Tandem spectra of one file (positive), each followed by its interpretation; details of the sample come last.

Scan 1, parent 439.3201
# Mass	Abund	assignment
69.0701	5	C5H9+
89.0597	5
90.9767	8
95.0854	8	C7H11+
107.0855	10	C8H11+
109.1012	8	C8H13+
119.0858	4	C9H11+
121.1013	7	C9H13+
133.1014	5	C10H13+
135.0806	100	C9H11O+
135.1170	5	C10H15+
136.0840	9
147.0805	5	C10H11O+
147.1170	7	C11H15+
149.0962	16	C10H13O+
159.1167	5	C12H15+
161.0960	5	C11H13O+
161.1324	6	C12H17+
173.1326	11	C13H17+
175.1118	31	C12H15O+
175.1481	7	C13H19+
176.1152	5
203.1799	5	C15H23+
227.1793	14	C17H23+
245.1898	23	C17H25O+
246.1932	4
263.2004	27	C17H27O2+
264.2039	6
ID: Composition C29H43O3+; not identified further. Estimated probability 1.00. RT 5.6 min.

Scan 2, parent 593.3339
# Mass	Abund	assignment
57.9205	1
59.9119	1
62.9731	1
65.0615	1
71.9442	1
89.0599	2
93.0702	1
100.0136	1
126.0914	2
150.8957	1
178.9294	1
180.1020	61	C10H14NO2+
181.1057	6
202.9417	2
269.0642	1
273.1603	4	C16H21N2O2+
301.1544	100	C17H21N2O3+
302.1581	17
305.1860	3
341.0066	1
ID: Composition C33H45N4O6+; not identified further. Likely class: Tetrapyrroles and derivatives. Estimated probability 1.00. RT 5.6 min.

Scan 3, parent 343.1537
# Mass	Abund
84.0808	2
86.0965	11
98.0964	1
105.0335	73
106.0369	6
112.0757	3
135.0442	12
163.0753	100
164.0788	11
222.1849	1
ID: No confident match or formula. RT 5.7 min.

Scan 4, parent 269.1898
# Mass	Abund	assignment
67.0545	3
69.0702	2
79.0544	4
81.0700	7	C6H9+
93.0699	10	C7H9+
95.0855	3
105.0699	3
107.0855	8	C8H11+
109.1012	4
121.0649	60	C8H9O+
121.1012	4
122.0682	4
123.1169	2
133.0650	2
133.1014	2
135.0807	5	C9H11O+
135.1170	100	C10H15+
136.1204	12
145.0648	2
147.0806	8	C10H11O+
147.1169	9	C11H15+
149.1325	5	C11H17+
159.0803	3
161.0960	2
161.1325	3
173.0962	10	C12H13O+ (C7H12 lost)
187.1120	5	C13H15O+ (C6H10 lost)
269.1898	10	C19H25O+ (precursor)
ID: Composition C19H25O+; not identified further. Likely class: Steroids and steroid derivatives. Estimated probability 1.00. RT 5.7 min.

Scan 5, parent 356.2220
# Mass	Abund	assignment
57.0703	10	C4H9+
67.0545	5	C5H7+
74.0966	16	C4H12N+
81.0699	3
86.0965	6	C5H12N+
90.9766	10
91.0541	7	C7H7+
93.0698	5	C7H9+
95.0854	5	C7H11+
107.0855	3
123.0441	3
131.0493	10	C9H7O+
133.1014	12	C10H13+
135.0442	100	C8H7O2+
135.1169	26	C10H15+
136.0476	9
136.1204	3
161.0598	7	C10H9O2+
173.0598	3
185.0600	3
185.0964	4
187.0755	4
215.1067	4
220.9345	6
234.1853	3
255.1379	12	C17H19O2+
256.1407	3
356.2222	8	C22H30NO3+ (precursor)
ID: Composition C22H30NO3+; not identified further. Likely class: Benzodioxoles. Estimated probability 1.00. RT 5.7 min.

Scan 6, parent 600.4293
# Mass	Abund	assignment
57.0703	38	C4H9+
59.0496	10	C3H7O+
71.0858	40	C5H11+
73.0650	8	C4H9O+
85.1012	35	C6H13+
87.0442	15	C4H7O2+
89.0597	92	C4H9O2+
91.8898	6
97.1012	5	C7H13+
99.1168	7	C7H15+
103.0390	100	C4H7O3+
103.0755	12	C5H11O2+
104.0424	4
117.0911	14	C6H13O2+
131.0704	8	C6H11O3+
133.0861	47	C6H13O3+
147.0653	12	C6H11O4+
151.0963	4
155.1796	4	C11H23+
163.0957	4
177.1123	12	C8H17O4+
235.1175	4
243.2320	7	C15H31O2+
308.7466	4
457.2623	3
473.2328	3
495.5469	4
517.0562	4
ID: Ion C29H62NO11+, likely [M+NH4]+ of C29H58O11; structure open. Estimated probability 0.98. RT 5.7 min.
Possible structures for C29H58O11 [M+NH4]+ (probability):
CCCCCCCCCCCOCCOCCOCCOCCOCCOCCOCCOCCOCC(=O)O (in silico) 19%
other 81%

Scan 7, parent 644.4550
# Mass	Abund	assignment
53.9524	3
57.0703	35	C4H9+
59.0495	9	C3H7O+
70.0073	4
71.0858	33	C5H11+
73.0650	6	C4H9O+
78.0694	4
81.9081	4
85.1012	26	C6H13+
87.0440	21	C4H7O2+
89.0597	73	C4H9O2+
90.0630	6
91.8890	6
103.0390	100	C4H7O3+
103.0754	12	C5H11O2+
131.0704	12	C6H11O3+
133.0862	23	C6H13O3+
147.0658	7	C6H11O4+
177.1121	9	C8H17O4+
187.9701	4
243.2321	8	C15H31O2+
601.3844	5
ID: Ion C31H66NO12+, likely [M+NH4]+ of C31H62O12; structure open. Likely class: Carboxylic acids and derivatives. Estimated probability 0.99. RT 5.7 min.
Possible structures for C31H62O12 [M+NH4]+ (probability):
CCCCCCCCCCCOCCOCCOCCOCCOCCOCCOCCOCCOCCOCC(=O)O 49%
other 51%

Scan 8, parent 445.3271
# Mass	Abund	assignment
60.0448	12	C2H6NO+
69.0703	9	C5H9+
89.0597	10
95.0857	20	C7H11+
97.1014	8	C7H13+
106.0500	71	C3H8NO3+
109.1018	8	C8H13+
116.0346	16	C4H6NO3+
121.1016	11	C9H13+
132.8933	7
135.1172	11	C10H15+
145.0609	100	C5H9N2O3+
146.0646	9
149.0962	77	C10H13O+
151.0759	21	C9H11O2+
163.0719	12	C5H11N2O4+
177.7829	8
181.1590	9	C12H21O+
189.1284	8	C13H17O+
191.1069	24	C12H15O2+
215.1428	7	C15H19O+
265.2530	21	C18H33O+
294.2782	8
312.2898	11	C19H38NO2+
340.2848	33	C20H38NO3+
409.3061	9	C23H41N2O4+ (2 H2O lost)
427.3177	15	C23H43N2O5+ (H2O lost)
428.3209	15
ID: Ion C23H45N2O6+, likely [M+H]+ of C23H44N2O6; structure open. Likely class: Carboxylic acids and derivatives. Estimated probability 0.94. RT 5.7 min.
Possible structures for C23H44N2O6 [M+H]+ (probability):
CCCCCCCCCCCCCCCC(O)CC(=O)NCC(=O)NC(CO)C(=O)O (in silico) 21%
other 79%

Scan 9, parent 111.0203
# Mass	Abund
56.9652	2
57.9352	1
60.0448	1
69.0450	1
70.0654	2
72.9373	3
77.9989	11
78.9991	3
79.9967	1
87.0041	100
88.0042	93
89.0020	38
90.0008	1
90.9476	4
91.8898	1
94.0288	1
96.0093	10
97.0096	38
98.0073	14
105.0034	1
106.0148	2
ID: No confident match or formula. RT 5.8 min.

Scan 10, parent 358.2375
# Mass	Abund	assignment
57.0703	13	C4H9+
67.0546	13	C5H7+
81.0699	26	C6H9+
86.0965	15	C5H12N+
90.0550	21	C3H8NO2+
91.0543	9	C7H7+
93.0699	9	C7H9+
95.0856	24	C7H11+
97.0648	8	C6H9O+
97.1013	8	C7H13+
105.0336	12	C7H5O+
107.0856	19	C8H11+
109.1014	19	C8H13+
119.0857	11	C9H11+
121.1014	20	C9H13+
123.1169	8	C9H15+
135.0442	100	C8H7O2+
135.1171	15	C10H15+
136.0479	12
147.1174	8	C11H15+
149.1326	22	C11H17+
161.0596	14	C10H9O2+
163.0753	31	C10H11O2+
163.1479	10	C12H19+
177.1643	11	C13H21+
181.1222	10	C11H17O2+
285.1477	10	C18H21O3+ (C4H11N lost)
358.2383	22	C22H32NO3+ (precursor)
ID: Ion formula probably C22H32NO3+. Possibly formed in the source. Estimated probability 0.71. RT 5.8 min.

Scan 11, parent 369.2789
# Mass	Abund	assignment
57.0703	9	C4H9+
67.0545	8	C5H7+
69.0701	7	C5H9+
71.0858	24	C5H11+
81.0699	13	C6H9+
85.1012	8	C6H13+
89.0596	15
93.0699	14	C7H9+
95.0856	18	C7H11+
99.0803	7	C6H11O+
105.0700	7	C8H9+
107.0856	13	C8H11+
109.1013	16	C8H13+
119.0856	9	C9H11+
121.0649	100	C8H9O+
121.1012	14	C9H13+
123.1169	8	C9H15+
133.1013	13	C10H13+
135.0442	38	C8H7O2+
135.0806	7	C9H11O+
135.1169	13	C10H15+
147.0806	13	C10H11O+
161.1324	8	C12H17+
165.0911	21	C10H13O2+
173.0962	7	C12H13O+
217.1955	11	C16H25+
227.1278	17
351.2682	8	C25H35O+ (H2O lost)
ID: Ion formula probably C25H37O2+. Estimated probability 0.86. RT 5.9 min.
Possible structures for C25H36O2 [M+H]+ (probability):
Variecolin, C=C(C)C1CCC2(C)CCC3(C)CC4C(C)CC(=O)C4C(C=O)=CCC3C12 10%
CCCCCCC1CC2C(CCC3(C)C(=O)CCC23)C2(C)C=CC(=O)C=C12 7%
other 83%

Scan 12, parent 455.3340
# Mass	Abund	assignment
57.0703	1
71.0858	1
81.0700	1
85.0285	1
89.0598	2
91.8881	1
95.0855	2
103.0390	1
109.1013	1
115.0367	79	C3H8NaO3+
116.0401	2
119.0856	1
121.1014	1
123.0418	1
133.1013	1
135.1171	1
321.2769	1
363.2866	4	C21H40NaO3+ (C3H8O3 lost)
364.2899	1
455.3341	100	C24H48NaO6+ (precursor)
ID: Ion C24H48NaO6+, likely [M+Na]+ of C24H48O6; structure open. Estimated probability 0.98. RT 5.9 min.

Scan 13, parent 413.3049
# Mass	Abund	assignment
69.0702	5	C5H9+
81.0700	9	C6H9+
83.0856	3
93.0699	5	C7H9+
95.0855	11	C7H11+
97.0649	3
97.1013	5	C7H13+
107.0856	4	C8H11+
109.1011	9	C8H13+
119.0857	9	C9H11+
121.0649	100	C8H9O+
121.1013	3
122.0682	7
123.1170	6	C9H15+
135.0807	7	C9H11O+
135.1170	33	C10H15+
136.1205	4
147.0805	17	C10H11O+
147.1171	4	C11H15+
149.1328	4
159.0803	3
161.0961	10	C11H13O+
161.1326	3
173.0963	11	C12H13O+
175.1118	4	C12H15O+
233.2262	5	C17H29+
269.1898	14	C19H25O+
367.2997	8	C26H39O+ (CH2O2 lost)
ID: Ion C27H41O3+, likely [M+H]+ of C27H40O3; structure open. Likely class: Steroids and steroid derivatives. Estimated probability 0.81. RT 6.1 min.
Possible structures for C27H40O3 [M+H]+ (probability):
CC(CCCC(C)C1CCC2C3CCC4=CC(=O)C=CC4(C)C3CCC12C)C(=O)O 43%
CC(CO)CCCC(C)C1C(=O)CC2C3CCC4=CC(=O)C=CC4(C)C3CCC21C 7%
other 50%

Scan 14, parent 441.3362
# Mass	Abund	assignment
57.0703	10	C4H9+
69.0702	10	C5H9+
81.0700	23	C6H9+
89.0597	12
90.9766	44
95.0856	25	C7H11+
105.0700	10	C8H9+
107.0856	21	C8H11+
109.1013	28	C8H13+
119.0857	19	C9H11+
121.0650	11	C8H9O+
121.1014	21	C9H13+
123.1169	13	C9H15+
133.1014	23	C10H13+
135.0806	23	C9H11O+
135.1170	22	C10H15+
145.1014	19	C11H13+
147.1170	13	C11H15+
149.0962	17	C10H13O+
149.1326	13	C11H17+
158.9641	11
159.1169	21	C12H15+
161.1325	11	C12H17+
165.0911	100	C10H13O2+
175.1118	10	C12H15O+
187.1484	11	C14H19+
189.1639	22	C14H21+
201.1639	10	C15H21+
ID: Composition C29H45O3+; not identified further. Estimated probability 0.99. RT 6.1 min.

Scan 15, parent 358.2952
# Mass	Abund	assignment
55.0547	7	C4H7+
57.0703	7	C4H9+
69.0701	13	C5H9+
76.0395	100	C2H6NO2+
77.0432	5
81.0700	16	C6H9+
83.0856	14	C6H11+
90.0549	26	C3H8NO2+
91.0544	5	C7H7+
93.0699	6	C7H9+
95.0855	22	C7H11+
97.1012	9	C7H13+
105.0335	5	C7H5O+
107.0856	5	C8H11+
109.1012	14	C8H13+
111.1170	7	C8H15+
114.8592	5
116.9409	5
120.0658	9	C4H10NO3+
121.1014	9	C9H13+
135.1171	9	C10H15+
163.0752	10	C10H11O2+
198.9062	5
235.0083	5
235.7403	5
296.2944	12	C19H38NO+ (CH2O3 lost)
317.2064	20
340.2854	16	C20H38NO3+ (H2O lost)
ID: Composition C20H40NO4+; not identified further. Likely class: Carboxylic acids and derivatives. Estimated probability 1.00. RT 6.1 min.

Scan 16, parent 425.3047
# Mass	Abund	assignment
57.0703	8	C4H9+
67.0545	8	C5H7+
69.0701	8	C5H9+
71.0858	6	C5H11+
81.0700	28	C6H9+
89.0597	22
93.0699	8	C7H9+
95.0855	28	C7H11+
99.0804	52	C6H11O+
107.0855	12	C8H11+
109.1013	86	C8H13+
110.1046	8
121.0649	100	C8H9O+
121.1012	13	C9H13+
122.0682	9
133.0862	10
135.0806	10	C9H11O+
135.1170	19	C10H15+
137.0964	25	C9H13O+
137.1327	7	C10H17+
147.0806	25	C10H11O+
149.1326	9	C11H17+
155.1067	64	C9H15O2+
161.0960	10	C11H13O+
163.1479	8	C12H19+
165.0910	34	C10H13O2+
173.0962	17	C12H13O+
180.9897	11
ID: Composition C28H41O3+; not identified further. Likely class: Steroids and steroid derivatives. Estimated probability 1.00. RT 6.1 min.

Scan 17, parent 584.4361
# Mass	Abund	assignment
57.0703	32	C4H9+
59.0496	10	C3H7O+
69.0702	4	C5H9+
69.0723	2
69.9963	3
70.9459	3
71.0858	32	C5H11+
73.0650	6	C4H9O+
77.8992	2
77.9020	2
83.0857	3
85.1013	25	C6H13+
87.0442	10	C4H7O2+
89.0597	40	C4H9O2+
91.8886	4
103.0390	100	C4H7O3+
103.0753	12	C5H11O2+
104.0422	6
117.0909	5	C6H13O2+
131.0703	5	C6H11O3+
133.0862	21	C6H13O3+
147.0653	8	C6H11O4+
147.1017	4	C7H15O3+
177.1122	3
188.0848	3
212.1581	3
235.1180	4
385.2066	4	C16H33O10+
ID: Ion C29H62NO10+, likely [M+NH4]+ of C29H58O10; structure open. Likely class: Carboxylic acids and derivatives. Estimated probability 0.98. RT 6.1 min.
Possible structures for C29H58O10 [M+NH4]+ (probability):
CCCCCCCCCCCCCOCCOCCOCCOCCOCCOCCOCCOCC(=O)O 50%
other 50%

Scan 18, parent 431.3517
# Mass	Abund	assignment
55.0547	2
57.0703	3
69.0702	6	C5H9+
71.0858	3
81.0700	5	C6H9+
83.0856	6	C6H11+
90.9766	17
95.0855	4	C7H11+
97.1013	4	C7H13+
109.1013	3
111.0804	2
111.1169	2
119.0857	3
123.1171	2
135.0805	3
151.0754	100	C9H11O2+
152.0787	10
158.9640	10
165.0913	2
177.0912	7	C11H13O2+
191.1068	8	C12H15O2+
203.1071	5	C13H15O2+
205.1226	5	C13H17O2+
217.1224	6	C14H17O2+
221.1171	6	C13H17O3+
226.9515	8
231.1380	5	C15H19O2+
431.3523	9	C28H47O3+ (precursor)
ID: Composition C28H47O3+; not identified further. Likely class: Prenol lipids. Estimated probability 1.00. RT 6.2 min.

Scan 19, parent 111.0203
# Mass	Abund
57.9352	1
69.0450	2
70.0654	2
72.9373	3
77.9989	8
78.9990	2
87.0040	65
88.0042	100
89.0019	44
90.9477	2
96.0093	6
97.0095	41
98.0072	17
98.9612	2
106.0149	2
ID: Unassigned. RT 6.2 min.

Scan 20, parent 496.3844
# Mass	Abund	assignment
57.0703	43	C4H9+
59.0496	24	C3H7O+
69.0702	10	C5H9+
71.0858	38	C5H11+
83.0856	6	C6H11+
85.1013	26	C6H13+
87.0441	24	C4H7O2+
88.0394	21
89.0597	69	C4H9O2+
90.0631	5
91.8873	4
95.0855	5	C7H11+
98.9841	24
103.0390	100	C4H7O3+
103.0753	23	C5H11O2+
111.1167	5	C8H15+
131.0706	11	C6H11O3+
133.0861	33	C6H13O3+
147.0654	8	C6H11O4+
147.1018	12	C7H15O3+
155.0105	20
165.1121	5	C7H17O4+
173.0210	8
175.0960	5	C8H15O4+
177.1123	7	C8H17O4+
235.1175	4	C10H19O6+
297.1547	6	C12H25O8+
339.0059	4
ID: Composition C25H54NO8+; not identified further. Likely class: Carboxylic acids and derivatives. Estimated probability 0.99. RT 6.3 min.

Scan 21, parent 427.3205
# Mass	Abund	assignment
69.0701	6	C5H9+
81.0700	7	C6H9+
83.0855	4
93.0698	3
95.0855	14	C7H11+
97.1012	4
107.0856	4
109.1013	12	C8H13+
121.0649	100	C8H9O+
121.1014	4
122.0682	9
123.1169	6	C9H15+
135.0807	6	C9H11O+
135.1170	6	C10H15+
137.1327	3
147.0805	22	C10H11O+
149.0961	4
149.1325	6	C11H17+
153.1274	3
159.0804	3
161.0960	11	C11H13O+
163.1479	6	C12H19+
173.0962	11	C12H13O+
175.1119	3
187.1120	3
257.2262	2
275.2367	4	C19H31O+
409.3097	5	C28H41O2+ (H2O lost)
ID: Ion C28H43O3+, likely [M+H]+ of C28H42O3; structure open. Likely class: Steroids and steroid derivatives. Estimated probability 0.82. RT 6.3 min.
Possible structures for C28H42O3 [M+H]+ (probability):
3-oxo-cholest-1,4-dien-26-oic acid, CC(CCCC(C)C1CCC2C3CCC4=CC(=O)C=CC4(C)C3CC(C)C12C)C(=O)O 24%
CC(CCC(C)C1CCC2C3CCC4=CC(=O)C=CC4(C)C3CCC12C)C(C)C(=O)O (in silico) 3%
other 73%

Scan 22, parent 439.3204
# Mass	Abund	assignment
57.0703	6	C4H9+
69.0701	7	C5H9+
71.0857	6	C5H11+
81.0700	19	C6H9+
89.0597	42
93.0698	8	C7H9+
95.0855	53	C7H11+
107.0856	10	C8H11+
109.1013	21	C8H13+
121.0649	100	C8H9O+
121.1013	13	C9H13+
122.0682	8
123.1169	31	C9H15+
133.0861	25
133.1013	6	C10H13+
135.0806	10	C9H11O+
135.1170	18	C10H15+
137.1326	6	C10H17+
147.0806	28	C10H11O+
149.1326	11	C11H17+
151.1118	13	C10H15O+
159.0805	5	C11H11O+
161.0961	11	C11H13O+
163.1480	7	C12H19+
169.1223	15	C10H17O2+
173.0963	26	C12H13O+
187.1121	5	C13H15O+
239.1488	23
ID: Ion C29H43O3+, likely [M+H]+ of C29H42O3; structure open. Likely class: Steroids and steroid derivatives. Estimated probability 0.92. RT 6.4 min.

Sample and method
Species: Homo sapiens
Acquired on: Q Exactive
Preparation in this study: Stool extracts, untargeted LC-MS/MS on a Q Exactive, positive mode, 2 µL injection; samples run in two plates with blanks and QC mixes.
Material: stool
Method: positive mode, Q Exactive
Clinical group: schizophrenia
Title: Schizophrenia and aging study
Keywords: Metabolomics, Stool, LC/MS
